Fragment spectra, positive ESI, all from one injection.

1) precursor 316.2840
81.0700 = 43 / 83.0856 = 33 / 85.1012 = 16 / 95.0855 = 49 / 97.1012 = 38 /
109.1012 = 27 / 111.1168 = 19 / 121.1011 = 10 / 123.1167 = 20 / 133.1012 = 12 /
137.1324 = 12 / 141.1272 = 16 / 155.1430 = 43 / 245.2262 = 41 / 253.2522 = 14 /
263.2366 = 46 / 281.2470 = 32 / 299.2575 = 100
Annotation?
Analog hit: MG 18:2 | [M+NH4]+ | delta -56.0262 | -C3H4O. Likely C18H34O3, observed as [M+NH4]+. Treat the relationship as a lead only. It comes off at 351 s.
Annotated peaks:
  m/z 81.0700 C6H9+
  m/z 83.0856 C6H11+
  m/z 85.1012 C6H13+
  m/z 95.0855 C7H11+
  m/z 97.1012 C7H13+
  m/z 109.1012 C8H13+
  m/z 111.1168 C8H15+
  m/z 121.1011 C9H13+
  m/z 123.1167 C9H15+
  m/z 133.1012 C10H13+
  m/z 137.1324 C10H17+
  m/z 141.1272 C9H17O+
  m/z 155.1430 C10H19O+
  m/z 245.2262 C18H29+ (loss of H9NO3)
  m/z 263.2366 C18H31O+ (loss of 2 H2O + NH3)
  m/z 281.2470 C18H33O2+ (loss of H2O + NH3)

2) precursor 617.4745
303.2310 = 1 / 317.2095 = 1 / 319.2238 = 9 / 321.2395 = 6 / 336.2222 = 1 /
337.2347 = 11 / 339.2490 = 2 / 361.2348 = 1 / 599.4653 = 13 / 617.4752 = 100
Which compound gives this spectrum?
Likely formula C36H66O6 ([M+Na]+, ion C36H66NaO6+). Confidence 0.94. It comes off at 423 s.
Annotated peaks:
  m/z 303.2310 C20H31O2+
  m/z 317.2095 C18H30NaO3+
  m/z 319.2238 C18H32NaO3+
  m/z 321.2395 C18H34NaO3+
  m/z 337.2347 C18H34NaO4+
  m/z 361.2348 C20H34NaO4+
  m/z 599.4653 C36H64NaO5+ (loss of H2O)
  m/z 617.4752 precursor

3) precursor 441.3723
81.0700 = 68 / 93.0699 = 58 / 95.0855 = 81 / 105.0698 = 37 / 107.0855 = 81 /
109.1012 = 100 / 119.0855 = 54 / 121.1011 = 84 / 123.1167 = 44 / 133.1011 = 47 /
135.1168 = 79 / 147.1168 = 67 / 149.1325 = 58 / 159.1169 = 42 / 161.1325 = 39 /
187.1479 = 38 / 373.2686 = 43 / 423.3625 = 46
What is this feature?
Ion formula C30H49O2+; adduct and structure open. Likely class: Prenol lipids. Confidence 1.00. It comes off at 373 s.
Annotated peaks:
  m/z 81.0700 C6H9+
  m/z 93.0699 C7H9+
  m/z 95.0855 C7H11+
  m/z 105.0698 C8H9+
  m/z 107.0855 C8H11+
  m/z 109.1012 C8H13+
  m/z 119.0855 C9H11+
  m/z 121.1011 C9H13+
  m/z 123.1167 C9H15+
  m/z 133.1011 C10H13+
  m/z 135.1168 C10H15+
  m/z 147.1168 C11H15+
  m/z 149.1325 C11H17+
  m/z 159.1169 C12H15+
  m/z 161.1325 C12H17+
  m/z 187.1479 C14H19+
  m/z 423.3625 C30H47O+ (loss of H2O)

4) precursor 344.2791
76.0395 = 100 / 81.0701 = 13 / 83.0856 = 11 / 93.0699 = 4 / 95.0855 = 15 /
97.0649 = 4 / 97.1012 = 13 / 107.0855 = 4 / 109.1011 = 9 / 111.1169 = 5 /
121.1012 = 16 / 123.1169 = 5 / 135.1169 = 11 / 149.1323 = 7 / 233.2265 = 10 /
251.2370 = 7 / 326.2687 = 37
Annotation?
Ion formula C19H38NO4+; adduct and structure open. Likely class: Carboxylic acids and derivatives. Confidence 1.00. It comes off at 330 s.
Annotated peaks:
  m/z 76.0395 C2H6NO2+
  m/z 81.0701 C6H9+
  m/z 83.0856 C6H11+
  m/z 93.0699 C7H9+
  m/z 95.0855 C7H11+
  m/z 97.0649 C6H9O+
  m/z 97.1012 C7H13+
  m/z 107.0855 C8H11+
  m/z 109.1011 C8H13+
  m/z 111.1169 C8H15+
  m/z 121.1012 C9H13+
  m/z 123.1169 C9H15+
  m/z 135.1169 C10H15+
  m/z 149.1323 C11H17+
  m/z 233.2265 C17H29+
  m/z 251.2370 C17H31O+ (loss of C2H7NO3)
  m/z 326.2687 C19H36NO3+ (loss of H2O)

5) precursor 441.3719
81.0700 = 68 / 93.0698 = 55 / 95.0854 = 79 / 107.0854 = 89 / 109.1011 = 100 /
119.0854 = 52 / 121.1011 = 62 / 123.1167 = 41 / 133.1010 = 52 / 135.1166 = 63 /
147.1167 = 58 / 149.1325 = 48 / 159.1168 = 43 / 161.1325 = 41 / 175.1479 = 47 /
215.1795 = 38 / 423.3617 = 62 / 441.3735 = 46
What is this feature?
Ion formula C30H49O2+; adduct and structure open. Confidence 1.00. It comes off at 323 s.
Annotated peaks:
  m/z 81.0700 C6H9+
  m/z 93.0698 C7H9+
  m/z 95.0854 C7H11+
  m/z 107.0854 C8H11+
  m/z 109.1011 C8H13+
  m/z 119.0854 C9H11+
  m/z 121.1011 C9H13+
  m/z 123.1167 C9H15+
  m/z 133.1010 C10H13+
  m/z 135.1166 C10H15+
  m/z 147.1167 C11H15+
  m/z 149.1325 C11H17+
  m/z 159.1168 C12H15+
  m/z 161.1325 C12H17+
  m/z 175.1479 C13H19+
  m/z 215.1795 C16H23+
  m/z 423.3617 C30H47O+ (loss of H2O)
  m/z 441.3735 precursor
Candidates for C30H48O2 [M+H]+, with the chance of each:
  allobetulone, CC1(C)CCC23CCC4(C)C(CCC5C6(C)CCC(=O)C(C)(C)C6CCC54C)C2C1OC3, p=8%
  Betulinaldehyde, C=C(C)C1CCC2(C=O)CCC3(C)C(CCC4C5(C)CCC(O)C(C)(C)C5CCC43C)C12, p=4%
  CC1(C)CCC23CCC4(C)C(CCC5C6(C)C(=O)CCC(C)(C)C6CCC54C)C2C1OC3, p=4%
  C=C(C=O)C1CCC2(C)CCC3(C)C(CCC4C5(C)CCC(O)C(C)(C)C5CCC43C)C12, p=3%
  other, p=81%

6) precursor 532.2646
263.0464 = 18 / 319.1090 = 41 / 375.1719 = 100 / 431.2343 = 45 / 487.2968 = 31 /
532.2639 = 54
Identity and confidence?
No annotation. It comes off at 368 s.

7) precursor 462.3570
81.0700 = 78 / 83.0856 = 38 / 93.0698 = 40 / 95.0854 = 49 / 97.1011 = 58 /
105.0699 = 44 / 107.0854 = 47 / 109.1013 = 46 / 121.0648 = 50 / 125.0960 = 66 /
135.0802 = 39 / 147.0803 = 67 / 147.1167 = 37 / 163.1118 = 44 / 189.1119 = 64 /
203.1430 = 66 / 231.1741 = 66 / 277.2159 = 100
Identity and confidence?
Ion C28H48NO4+; neutral C28H47NO4, RDBE 6; structure open. It comes off at 406 s.
Annotated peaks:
  m/z 81.0700 C6H9+
  m/z 83.0856 C6H11+
  m/z 93.0698 C7H9+
  m/z 95.0854 C7H11+
  m/z 97.1011 C7H13+
  m/z 105.0699 C8H9+
  m/z 107.0854 C8H11+
  m/z 109.1013 C8H13+
  m/z 121.0648 C8H9O+
  m/z 125.0960 C8H13O+
  m/z 135.0802 C9H11O+
  m/z 147.0803 C10H11O+
  m/z 147.1167 C11H15+
  m/z 163.1118 C11H15O+
  m/z 189.1119 C9H17O4+
  m/z 203.1430 C14H19O+
  m/z 231.1741 C16H23O+
  m/z 277.2159 C18H29O2+

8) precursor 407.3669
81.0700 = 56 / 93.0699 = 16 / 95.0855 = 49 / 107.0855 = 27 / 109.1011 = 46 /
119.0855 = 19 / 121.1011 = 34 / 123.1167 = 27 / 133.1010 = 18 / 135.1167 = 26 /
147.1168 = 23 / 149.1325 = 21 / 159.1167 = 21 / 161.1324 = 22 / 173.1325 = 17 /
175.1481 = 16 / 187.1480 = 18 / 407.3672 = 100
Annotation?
Ion formula C30H47+; adduct and structure open. Confidence 0.97. It comes off at 423 s.
Annotated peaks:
  m/z 81.0700 C6H9+
  m/z 93.0699 C7H9+
  m/z 95.0855 C7H11+
  m/z 107.0855 C8H11+
  m/z 109.1011 C8H13+
  m/z 119.0855 C9H11+
  m/z 121.1011 C9H13+
  m/z 123.1167 C9H15+
  m/z 133.1010 C10H13+
  m/z 135.1167 C10H15+
  m/z 147.1168 C11H15+
  m/z 149.1325 C11H17+
  m/z 159.1167 C12H15+
  m/z 161.1324 C12H17+
  m/z 173.1325 C13H17+
  m/z 175.1481 C13H19+
  m/z 187.1480 C14H19+
  m/z 407.3672 precursor

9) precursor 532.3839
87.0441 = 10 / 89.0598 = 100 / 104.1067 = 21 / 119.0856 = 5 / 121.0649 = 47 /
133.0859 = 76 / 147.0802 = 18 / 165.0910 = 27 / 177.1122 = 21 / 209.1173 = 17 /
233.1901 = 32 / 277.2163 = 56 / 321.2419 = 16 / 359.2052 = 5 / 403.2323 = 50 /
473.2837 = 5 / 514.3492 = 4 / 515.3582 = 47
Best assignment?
Ion formula C28H54NO8+; adduct and structure open. Likely class: Benzene and substituted derivatives. Confidence 1.00. It comes off at 315 s.
Annotated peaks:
  m/z 87.0441 C4H7O2+
  m/z 119.0856 C9H11+
  m/z 121.0649 C8H9O+
  m/z 147.0802 C10H11O+
  m/z 165.0910 C10H13O2+
  m/z 209.1173 C12H17O3+
  m/z 233.1901 C16H25O+
  m/z 277.2163 C18H29O2+
  m/z 359.2052 C18H31O7+
  m/z 403.2323 C20H35O8+
  m/z 515.3582 C28H51O8+ (loss of NH3)

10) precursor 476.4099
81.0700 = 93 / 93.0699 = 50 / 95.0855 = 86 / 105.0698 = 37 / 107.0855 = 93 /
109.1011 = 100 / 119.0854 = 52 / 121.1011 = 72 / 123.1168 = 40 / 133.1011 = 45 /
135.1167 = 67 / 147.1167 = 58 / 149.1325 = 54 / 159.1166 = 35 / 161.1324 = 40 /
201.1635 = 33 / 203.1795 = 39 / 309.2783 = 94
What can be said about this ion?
Likely formula C30H50O3 ([M+NH4]+, ion C30H54NO3+). Confidence 0.91. It comes off at 409 s.
Annotated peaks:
  m/z 81.0700 C6H9+
  m/z 93.0699 C7H9+
  m/z 95.0855 C7H11+
  m/z 105.0698 C8H9+
  m/z 107.0855 C8H11+
  m/z 109.1011 C8H13+
  m/z 119.0854 C9H11+
  m/z 121.1011 C9H13+
  m/z 123.1168 C9H15+
  m/z 133.1011 C10H13+
  m/z 135.1167 C10H15+
  m/z 147.1167 C11H15+
  m/z 149.1325 C11H17+
  m/z 159.1166 C12H15+
  m/z 161.1324 C12H17+
  m/z 201.1635 C15H21+
  m/z 203.1795 C15H23+
  m/z 309.2783 C20H37O2+

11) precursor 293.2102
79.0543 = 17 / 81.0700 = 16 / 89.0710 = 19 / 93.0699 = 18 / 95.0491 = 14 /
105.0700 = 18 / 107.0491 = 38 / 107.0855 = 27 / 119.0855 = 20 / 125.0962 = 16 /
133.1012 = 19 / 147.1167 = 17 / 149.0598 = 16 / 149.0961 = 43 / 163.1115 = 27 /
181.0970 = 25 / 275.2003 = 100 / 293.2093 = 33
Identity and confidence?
Ion formula C18H29O3+; adduct and structure open. Confidence 1.00. It comes off at 250 s.
Annotated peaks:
  m/z 79.0543 C6H7+
  m/z 81.0700 C6H9+
  m/z 93.0699 C7H9+
  m/z 95.0491 C6H7O+
  m/z 105.0700 C8H9+
  m/z 107.0491 C7H7O+
  m/z 107.0855 C8H11+
  m/z 119.0855 C9H11+
  m/z 125.0962 C8H13O+
  m/z 133.1012 C10H13+
  m/z 147.1167 C11H15+
  m/z 149.0598 C9H9O2+
  m/z 149.0961 C10H13O+
  m/z 163.1115 C11H15O+
  m/z 275.2003 C18H27O2+ (loss of H2O)
  m/z 293.2093 precursor

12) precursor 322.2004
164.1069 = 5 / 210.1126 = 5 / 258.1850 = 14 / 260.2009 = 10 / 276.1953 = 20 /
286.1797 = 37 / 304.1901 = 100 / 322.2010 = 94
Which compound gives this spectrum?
Likely formula C18H27NO4 ([M+H]+, ion C18H28NO4+). Confidence 0.99. It comes off at 262 s.
Annotated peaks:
  m/z 164.1069 C10H14NO+
  m/z 210.1126 C11H16NO3+
  m/z 258.1850 C17H24NO+ (loss of CH2O2 + H2O)
  m/z 260.2009 C17H26NO+ (loss of CH2O3)
  m/z 276.1953 C17H26NO2+ (loss of CH2O2)
  m/z 286.1797 C18H24NO2+ (loss of 2 H2O)
  m/z 304.1901 C18H26NO3+ (loss of H2O)
  m/z 322.2010 precursor

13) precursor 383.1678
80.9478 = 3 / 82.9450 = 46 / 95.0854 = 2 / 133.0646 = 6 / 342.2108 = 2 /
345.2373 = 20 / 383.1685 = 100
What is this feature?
Unknown. It comes off at 338 s.

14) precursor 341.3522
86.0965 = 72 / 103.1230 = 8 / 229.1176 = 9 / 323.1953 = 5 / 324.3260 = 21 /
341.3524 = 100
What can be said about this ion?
Likely formula C21H44N2O ([M+H]+, ion C21H45N2O+). Confidence 0.97. It comes off at 303 s.
Annotated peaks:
  m/z 86.0965 C5H12N+
  m/z 103.1230 C5H15N2+
  m/z 324.3260 C21H42NO+ (loss of NH3)
  m/z 341.3524 precursor
Candidates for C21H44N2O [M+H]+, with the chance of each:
  N-(5-aminopentyl)hexadecanamide, CCCCCCCCCCCCCCCC(=O)NCCCCCN (in silico), p=11%
  other, p=89%

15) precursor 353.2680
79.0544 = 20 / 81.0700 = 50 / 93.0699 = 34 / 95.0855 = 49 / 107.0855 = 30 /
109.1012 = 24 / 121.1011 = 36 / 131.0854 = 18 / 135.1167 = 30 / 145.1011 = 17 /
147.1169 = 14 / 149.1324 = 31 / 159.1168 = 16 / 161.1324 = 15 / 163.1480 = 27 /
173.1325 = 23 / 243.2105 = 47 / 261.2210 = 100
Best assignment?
Lipid MG 18:3 (C21H36O4, [M+H]+); chains and positions are not fixed. Confidence 0.92. It comes off at 287 s.
Annotated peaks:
  m/z 79.0544 C6H7+
  m/z 81.0700 C6H9+
  m/z 93.0699 C7H9+
  m/z 95.0855 C7H11+
  m/z 107.0855 C8H11+
  m/z 109.1012 C8H13+
  m/z 121.1011 C9H13+
  m/z 131.0854 C10H11+
  m/z 135.1167 C10H15+
  m/z 145.1011 C11H13+
  m/z 147.1169 C11H15+
  m/z 149.1324 C11H17+
  m/z 159.1168 C12H15+
  m/z 161.1324 C12H17+
  m/z 163.1480 C12H19+
  m/z 173.1325 C13H17+
  m/z 243.2105 C18H27+
  m/z 261.2210 C18H29O+ (loss of C3H8O3)

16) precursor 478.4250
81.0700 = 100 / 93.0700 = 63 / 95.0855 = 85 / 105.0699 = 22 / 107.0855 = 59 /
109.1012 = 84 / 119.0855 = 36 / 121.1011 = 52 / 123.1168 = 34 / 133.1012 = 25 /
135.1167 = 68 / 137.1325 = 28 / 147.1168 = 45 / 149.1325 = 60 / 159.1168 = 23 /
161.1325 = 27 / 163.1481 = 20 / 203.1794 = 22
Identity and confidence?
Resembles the [M+H]+ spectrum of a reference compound (CC(C)CCCC(C)C1CCC2C3CC=C4CC(NC(CO)C(=O)O)CCC4(C)C3CCC12C, m/z 474.3942); the precursor differs by +H4. Likely C30H55NO3, observed as [M+H]+. Treat the relationship as a lead only. It comes off at 391 s.
Annotated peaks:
  m/z 81.0700 C6H9+
  m/z 93.0700 C7H9+
  m/z 95.0855 C7H11+
  m/z 105.0699 C8H9+
  m/z 107.0855 C8H11+
  m/z 109.1012 C8H13+
  m/z 119.0855 C9H11+
  m/z 121.1011 C9H13+
  m/z 123.1168 C9H15+
  m/z 133.1012 C10H13+
  m/z 135.1167 C10H15+
  m/z 137.1325 C10H17+
  m/z 147.1168 C11H15+
  m/z 149.1325 C11H17+
  m/z 159.1168 C12H15+
  m/z 161.1325 C12H17+
  m/z 163.1481 C12H19+
  m/z 203.1794 C15H23+

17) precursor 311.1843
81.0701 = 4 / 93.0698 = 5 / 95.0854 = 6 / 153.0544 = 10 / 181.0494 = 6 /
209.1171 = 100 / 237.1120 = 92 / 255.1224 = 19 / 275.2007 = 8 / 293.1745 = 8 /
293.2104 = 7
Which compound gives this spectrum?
Tentative composition C17H27O5+. Confidence 0.89. It comes off at 252 s.
Annotated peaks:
  m/z 81.0701 C6H9+
  m/z 93.0698 C7H9+
  m/z 95.0854 C7H11+
  m/z 153.0544 C8H9O3+
  m/z 181.0494 C9H9O4+
  m/z 209.1171 C12H17O3+
  m/z 237.1120 C13H17O4+ (loss of C4H10O)
  m/z 255.1224 C13H19O5+ (loss of C4H8)
  m/z 293.1745 C17H25O4+ (loss of H2O)

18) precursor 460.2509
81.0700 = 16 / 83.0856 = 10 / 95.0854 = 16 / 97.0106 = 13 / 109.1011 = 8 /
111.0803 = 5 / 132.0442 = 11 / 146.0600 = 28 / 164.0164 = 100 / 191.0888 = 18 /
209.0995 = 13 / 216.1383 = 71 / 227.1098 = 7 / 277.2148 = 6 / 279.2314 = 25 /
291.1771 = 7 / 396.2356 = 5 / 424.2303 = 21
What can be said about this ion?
Tentative composition C26H38NO4S+. Confidence 0.70. It comes off at 320 s.
Annotated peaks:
  m/z 81.0700 C6H9+
  m/z 83.0856 C6H11+
  m/z 95.0854 C7H11+
  m/z 97.0106 C5H5S+
  m/z 109.1011 C8H13+
  m/z 111.0803 C7H11O+
  m/z 132.0442 C8H6NO+
  m/z 146.0600 C9H8NO+
  m/z 164.0164 C8H6NOS+
  m/z 191.0888 C12H15S+
  m/z 209.0995 C12H17OS+
  m/z 216.1383 C14H18NO+
  m/z 227.1098 C12H19O2S+
  m/z 279.2314 C18H31O2+
  m/z 291.1771 C18H27OS+
  m/z 396.2356 C25H34NOS+ (loss of CH2O2 + H2O)
  m/z 424.2303 C26H34NO2S+ (loss of 2 H2O)

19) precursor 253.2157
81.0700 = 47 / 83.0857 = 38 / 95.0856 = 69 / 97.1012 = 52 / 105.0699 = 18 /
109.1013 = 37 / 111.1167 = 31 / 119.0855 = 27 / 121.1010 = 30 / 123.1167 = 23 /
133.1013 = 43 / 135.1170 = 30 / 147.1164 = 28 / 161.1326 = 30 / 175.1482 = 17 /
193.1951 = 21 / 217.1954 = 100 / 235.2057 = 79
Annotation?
Ion formula C16H29O2+; adduct and structure open. Confidence 1.00. It comes off at 301 s.
Annotated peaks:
  m/z 81.0700 C6H9+
  m/z 83.0857 C6H11+
  m/z 95.0856 C7H11+
  m/z 97.1012 C7H13+
  m/z 105.0699 C8H9+
  m/z 109.1013 C8H13+
  m/z 111.1167 C8H15+
  m/z 119.0855 C9H11+
  m/z 121.1010 C9H13+
  m/z 123.1167 C9H15+
  m/z 133.1013 C10H13+
  m/z 135.1170 C10H15+
  m/z 175.1482 C13H19+ (loss of C3H10O2)
  m/z 193.1951 C14H25+ (loss of C2H4O2)
  m/z 217.1954 C16H25+ (loss of 2 H2O)
  m/z 235.2057 C16H27O+ (loss of H2O)

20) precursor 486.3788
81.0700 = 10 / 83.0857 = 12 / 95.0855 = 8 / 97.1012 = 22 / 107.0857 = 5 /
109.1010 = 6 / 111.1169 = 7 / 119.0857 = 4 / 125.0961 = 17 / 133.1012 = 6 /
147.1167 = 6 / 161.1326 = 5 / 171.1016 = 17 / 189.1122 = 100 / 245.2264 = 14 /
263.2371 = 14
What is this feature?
Likely formula C27H48O6 ([M+NH4]+, ion C27H52NO6+). Confidence 0.95. It comes off at 377 s.
Annotated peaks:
  m/z 81.0700 C6H9+
  m/z 83.0857 C6H11+
  m/z 95.0855 C7H11+
  m/z 97.1012 C7H13+
  m/z 107.0857 C8H11+
  m/z 109.1010 C8H13+
  m/z 111.1169 C8H15+
  m/z 119.0857 C9H11+
  m/z 125.0961 C8H13O+
  m/z 133.1012 C10H13+
  m/z 147.1167 C11H15+
  m/z 161.1326 C12H17+
  m/z 171.1016 C9H15O3+
  m/z 189.1122 C9H17O4+
  m/z 245.2264 C18H29+
  m/z 263.2371 C18H31O+

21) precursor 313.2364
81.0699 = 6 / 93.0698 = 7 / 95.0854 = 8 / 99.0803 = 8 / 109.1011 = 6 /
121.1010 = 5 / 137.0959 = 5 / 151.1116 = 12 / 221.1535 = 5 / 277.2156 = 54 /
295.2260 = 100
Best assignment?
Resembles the [M+H]+ spectrum of FA 18:2;O (m/z 297.2424); the precursor differs by +O. So [M+H]+ of C18H32O4. Likely change: an extra oxygen (hydroxylated or oxidized form). The formula is firmer than the structure. It comes off at 288 s.
Annotated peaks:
  m/z 81.0699 C6H9+
  m/z 93.0698 C7H9+
  m/z 95.0854 C7H11+
  m/z 99.0803 C6H11O+
  m/z 109.1011 C8H13+
  m/z 121.1010 C9H13+
  m/z 137.0959 C9H13O+
  m/z 151.1116 C10H15O+
  m/z 277.2156 C18H29O2+ (loss of 2 H2O)
  m/z 295.2260 C18H31O3+ (loss of H2O)

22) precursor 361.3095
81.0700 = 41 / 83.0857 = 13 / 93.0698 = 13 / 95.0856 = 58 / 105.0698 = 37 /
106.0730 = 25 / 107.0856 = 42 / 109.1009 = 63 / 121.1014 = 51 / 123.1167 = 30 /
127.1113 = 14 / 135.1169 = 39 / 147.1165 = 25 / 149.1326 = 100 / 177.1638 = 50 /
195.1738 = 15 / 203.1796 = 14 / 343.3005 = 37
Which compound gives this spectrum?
Ion formula C24H41O2+; adduct and structure open. Confidence 0.99. It comes off at 386 s.
Annotated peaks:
  m/z 81.0700 C6H9+
  m/z 83.0857 C6H11+
  m/z 93.0698 C7H9+
  m/z 95.0856 C7H11+
  m/z 105.0698 C8H9+
  m/z 107.0856 C8H11+
  m/z 109.1009 C8H13+
  m/z 121.1014 C9H13+
  m/z 123.1167 C9H15+
  m/z 127.1113 C8H15O+
  m/z 135.1169 C10H15+
  m/z 147.1165 C11H15+
  m/z 149.1326 C11H17+
  m/z 177.1638 C13H21+
  m/z 195.1738 C13H23O+
  m/z 203.1796 C15H23+
  m/z 343.3005 C24H39O+ (loss of H2O)

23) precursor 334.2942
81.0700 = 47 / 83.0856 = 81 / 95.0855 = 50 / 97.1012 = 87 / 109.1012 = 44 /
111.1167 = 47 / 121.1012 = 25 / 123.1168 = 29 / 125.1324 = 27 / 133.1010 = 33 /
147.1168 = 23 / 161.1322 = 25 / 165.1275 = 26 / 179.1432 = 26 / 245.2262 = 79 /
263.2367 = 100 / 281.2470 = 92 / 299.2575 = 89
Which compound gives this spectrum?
Likely formula C18H36O4 ([M+NH4]+, ion C18H40NO4+). Confidence 1.00. It comes off at 283 s.
Annotated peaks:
  m/z 81.0700 C6H9+
  m/z 83.0856 C6H11+
  m/z 95.0855 C7H11+
  m/z 97.1012 C7H13+
  m/z 109.1012 C8H13+
  m/z 111.1167 C8H15+
  m/z 121.1012 C9H13+
  m/z 123.1168 C9H15+
  m/z 125.1324 C9H17+
  m/z 133.1010 C10H13+
  m/z 147.1168 C11H15+
  m/z 161.1322 C12H17+
  m/z 165.1275 C11H17O+
  m/z 179.1432 C12H19O+
  m/z 245.2262 C18H29+ (loss of H11NO4)
  m/z 263.2367 C18H31O+ (loss of H9NO3)
  m/z 281.2470 C18H33O2+ (loss of 2 H2O + NH3)
  m/z 299.2575 C18H35O3+ (loss of H2O + NH3)
Candidates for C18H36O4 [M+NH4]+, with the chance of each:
  9,10-Dihydroxystearic acid, CCCCCCCCC(O)C(O)CCCCCCCC(=O)O, p=8%
  9,18-dihydroxyoctadecanoic acid, O=C(O)CCCCCCCC(O)CCCCCCCCCO, p=7%
  10,18-dihydroxyoctadecanoic acid, O=C(O)CCCCCCCCC(O)CCCCCCCCO, p=6%
  other, p=79%

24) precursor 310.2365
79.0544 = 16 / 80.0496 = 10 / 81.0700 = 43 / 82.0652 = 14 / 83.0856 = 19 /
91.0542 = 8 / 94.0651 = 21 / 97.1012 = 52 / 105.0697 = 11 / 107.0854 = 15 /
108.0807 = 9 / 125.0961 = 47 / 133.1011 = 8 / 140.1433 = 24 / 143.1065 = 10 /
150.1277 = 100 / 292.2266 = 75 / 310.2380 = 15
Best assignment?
Ion formula C18H32NO3+; adduct and structure open. Confidence 1.00. It comes off at 310 s.
Annotated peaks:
  m/z 79.0544 C6H7+
  m/z 80.0496 C5H6N+
  m/z 81.0700 C6H9+
  m/z 82.0652 C5H8N+
  m/z 83.0856 C6H11+
  m/z 91.0542 C7H7+
  m/z 94.0651 C6H8N+
  m/z 97.1012 C7H13+
  m/z 105.0697 C8H9+
  m/z 107.0854 C8H11+
  m/z 108.0807 C7H10N+
  m/z 125.0961 C8H13O+
  m/z 133.1011 C10H13+
  m/z 140.1433 C9H18N+
  m/z 143.1065 C8H15O2+
  m/z 150.1277 C10H16N+
  m/z 292.2266 C18H30NO2+ (loss of H2O)
  m/z 310.2380 precursor

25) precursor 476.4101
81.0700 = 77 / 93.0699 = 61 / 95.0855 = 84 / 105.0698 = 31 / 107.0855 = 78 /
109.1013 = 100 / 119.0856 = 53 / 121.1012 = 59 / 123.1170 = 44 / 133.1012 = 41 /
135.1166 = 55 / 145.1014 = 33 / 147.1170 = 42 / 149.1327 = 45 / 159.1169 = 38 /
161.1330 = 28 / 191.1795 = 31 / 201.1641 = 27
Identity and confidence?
Likely formula C30H50O3 ([M+NH4]+, ion C30H54NO3+). Confidence 0.91. It comes off at 377 s.
Annotated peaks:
  m/z 81.0700 C6H9+
  m/z 93.0699 C7H9+
  m/z 95.0855 C7H11+
  m/z 105.0698 C8H9+
  m/z 107.0855 C8H11+
  m/z 109.1013 C8H13+
  m/z 119.0856 C9H11+
  m/z 121.1012 C9H13+
  m/z 123.1170 C9H15+
  m/z 133.1012 C10H13+
  m/z 135.1166 C10H15+
  m/z 145.1014 C11H13+
  m/z 147.1170 C11H15+
  m/z 149.1327 C11H17+
  m/z 159.1169 C12H15+
  m/z 161.1330 C12H17+
  m/z 191.1795 C14H23+
  m/z 201.1641 C15H21+

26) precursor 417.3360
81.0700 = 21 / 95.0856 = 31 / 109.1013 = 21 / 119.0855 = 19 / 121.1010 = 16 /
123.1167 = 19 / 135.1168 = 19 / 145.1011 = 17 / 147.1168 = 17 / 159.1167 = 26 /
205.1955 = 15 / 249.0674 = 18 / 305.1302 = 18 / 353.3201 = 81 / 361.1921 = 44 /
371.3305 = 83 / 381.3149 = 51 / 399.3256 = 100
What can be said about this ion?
Likely formula C27H44O3 ([M+H]+, ion C27H45O3+). Confidence 0.87. It comes off at 401 s.
Annotated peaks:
  m/z 81.0700 C6H9+
  m/z 95.0856 C7H11+
  m/z 109.1013 C8H13+
  m/z 119.0855 C9H11+
  m/z 121.1010 C9H13+
  m/z 123.1167 C9H15+
  m/z 135.1168 C10H15+
  m/z 145.1011 C11H13+
  m/z 147.1168 C11H15+
  m/z 159.1167 C12H15+
  m/z 205.1955 C15H25+
  m/z 353.3201 C26H41+ (loss of CH2O2 + H2O)
  m/z 371.3305 C26H43O+ (loss of CH2O2)
  m/z 381.3149 C27H41O+ (loss of 2 H2O)
  m/z 399.3256 C27H43O2+ (loss of H2O)

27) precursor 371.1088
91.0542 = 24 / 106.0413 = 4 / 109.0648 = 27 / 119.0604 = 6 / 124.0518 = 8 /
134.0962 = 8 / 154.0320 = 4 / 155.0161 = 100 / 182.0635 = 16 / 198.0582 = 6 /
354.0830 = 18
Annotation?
Ion formula C16H23N2O4S2+; adduct and structure open. Likely class: Benzene and substituted derivatives. Confidence 0.98. It comes off at 299 s.
Annotated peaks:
  m/z 91.0542 C7H7+
  m/z 109.0648 C7H9O+
  m/z 119.0604 C7H7N2+
  m/z 134.0962 C9H12N+
  m/z 154.0320 C7H8NOS+
  m/z 155.0161 C7H7O2S+
  m/z 182.0635 C9H12NOS+
  m/z 198.0582 C9H12NO2S+
  m/z 354.0830 C16H20NO4S2+ (loss of NH3)

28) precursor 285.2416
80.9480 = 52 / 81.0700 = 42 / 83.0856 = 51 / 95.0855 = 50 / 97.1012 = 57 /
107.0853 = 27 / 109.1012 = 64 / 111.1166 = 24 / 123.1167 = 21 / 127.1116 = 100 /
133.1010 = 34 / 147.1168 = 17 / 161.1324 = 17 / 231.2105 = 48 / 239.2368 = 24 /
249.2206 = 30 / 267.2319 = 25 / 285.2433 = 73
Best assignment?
Ion formula C17H33O3+; adduct and structure open. Confidence 1.00. It comes off at 331 s.
Annotated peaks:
  m/z 81.0700 C6H9+
  m/z 83.0856 C6H11+
  m/z 95.0855 C7H11+
  m/z 97.1012 C7H13+
  m/z 107.0853 C8H11+
  m/z 109.1012 C8H13+
  m/z 111.1166 C8H15+
  m/z 123.1167 C9H15+
  m/z 127.1116 C8H15O+
  m/z 133.1010 C10H13+
  m/z 147.1168 C11H15+
  m/z 231.2105 C17H27+ (loss of 3 H2O)
  m/z 239.2368 C16H31O+ (loss of CH2O2)
  m/z 249.2206 C17H29O+ (loss of 2 H2O)
  m/z 267.2319 C17H31O2+ (loss of H2O)
  m/z 285.2433 precursor

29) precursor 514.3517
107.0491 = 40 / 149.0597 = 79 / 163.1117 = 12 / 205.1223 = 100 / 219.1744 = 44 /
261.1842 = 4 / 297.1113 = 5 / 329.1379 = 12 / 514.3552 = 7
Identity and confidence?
Ion formula C31H48NO5+; adduct and structure open. Confidence 0.95. It comes off at 404 s.
Annotated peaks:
  m/z 107.0491 C7H7O+
  m/z 149.0597 C9H9O2+
  m/z 163.1117 C11H15O+
  m/z 205.1223 C13H17O2+
  m/z 219.1744 C15H23O+
  m/z 261.1842 C17H25O2+
  m/z 329.1379 C19H21O5+
  m/z 514.3552 precursor

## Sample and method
Source: Homo sapiens
Acquired on: Q Exactive
Preparation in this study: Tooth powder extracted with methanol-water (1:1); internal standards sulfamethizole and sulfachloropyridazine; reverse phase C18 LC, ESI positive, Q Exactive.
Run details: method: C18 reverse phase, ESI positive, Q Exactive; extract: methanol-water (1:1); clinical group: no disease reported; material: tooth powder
Title: phase2 1000 teeth
Accession: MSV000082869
